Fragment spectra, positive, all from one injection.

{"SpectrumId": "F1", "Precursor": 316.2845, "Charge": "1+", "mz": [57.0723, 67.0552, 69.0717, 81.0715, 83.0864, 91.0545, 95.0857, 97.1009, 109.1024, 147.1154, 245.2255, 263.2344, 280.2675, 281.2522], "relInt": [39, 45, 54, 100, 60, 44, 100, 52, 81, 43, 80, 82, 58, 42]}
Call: Composition C18H38NO3+; not identified further. tR 6.4 min.
Peaks: m/z 67.0552 C5H7+; m/z 83.0864 C6H11+; m/z 91.0545 C7H7+; m/z 95.0857 C7H11+; m/z 97.1009 C7H13+; m/z 109.1024 C8H13+; m/z 245.2255 C18H29+
Structure candidates for C18H34O3 [M+NH4]+, most likely first: FA 18:1+1O, CCCCCCCCC1OC1CCCCCCCC(=O)O (0.38); something else (0.62)

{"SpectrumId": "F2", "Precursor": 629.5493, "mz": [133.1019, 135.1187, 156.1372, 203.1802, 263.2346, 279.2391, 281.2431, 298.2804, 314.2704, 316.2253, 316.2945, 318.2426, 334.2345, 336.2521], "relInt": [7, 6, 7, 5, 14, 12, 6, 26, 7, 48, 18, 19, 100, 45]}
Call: Unassigned. tR 6.4 min.

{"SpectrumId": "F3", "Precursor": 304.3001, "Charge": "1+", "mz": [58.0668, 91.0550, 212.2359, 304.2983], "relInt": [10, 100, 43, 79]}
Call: Benzododecinium, CCCCCCCCCCCC[N+](C)(C)Cc1ccccc1 or a close isomer (C21H38N, [M]+). Likely class: Benzene and substituted derivatives. tR 6.3 min.
Peaks: m/z 91.0550 C7H7+; m/z 212.2359 C14H30N+; m/z 304.2983 precursor
Structure candidates for C21H38N [M]+, most likely first: Benzododecinium, CCCCCCCCCCCC[N+](C)(C)Cc1ccccc1 (0.48); something else (0.52)

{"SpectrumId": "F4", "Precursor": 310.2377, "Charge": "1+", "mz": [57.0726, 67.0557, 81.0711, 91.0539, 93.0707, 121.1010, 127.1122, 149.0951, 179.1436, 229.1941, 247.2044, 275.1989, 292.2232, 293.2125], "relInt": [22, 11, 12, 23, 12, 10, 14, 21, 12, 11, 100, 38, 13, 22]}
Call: Composition C18H32NO3+; not identified further. tR 6.3 min.
Peaks: m/z 67.0557 C5H7+; m/z 81.0711 C6H9+; m/z 91.0539 C7H7+; m/z 93.0707 C7H9+; m/z 121.1010 C9H13+; m/z 127.1122 C8H15O+; m/z 149.0951 C10H13O+; m/z 179.1436 C12H19O+; m/z 229.1941 C17H25+; m/z 247.2044 C17H27O+; m/z 275.1989 C18H27O2+; m/z 293.2125 C18H29O3+

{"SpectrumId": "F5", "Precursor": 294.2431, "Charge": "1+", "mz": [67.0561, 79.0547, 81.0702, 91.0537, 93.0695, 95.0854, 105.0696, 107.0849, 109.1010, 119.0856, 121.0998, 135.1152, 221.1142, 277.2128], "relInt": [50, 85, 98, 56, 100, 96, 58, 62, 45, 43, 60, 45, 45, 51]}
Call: Composition C18H32NO2+; not identified further. tR 6.3 min.
Peaks: m/z 79.0547 C6H7+; m/z 81.0702 C6H9+; m/z 91.0537 C7H7+; m/z 93.0695 C7H9+; m/z 95.0854 C7H11+; m/z 105.0696 C8H9+; m/z 107.0849 C8H11+; m/z 109.1010 C8H13+; m/z 119.0856 C9H11+

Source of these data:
Source given for the study: unidentified soil organisms
MS platform: TripleTOF 5600
Sample: method: positive mode, TripleTOF 5600; material: soil
Dataset: Nitrogen deposition soil samples
Tags: untargeted soil metabolomics
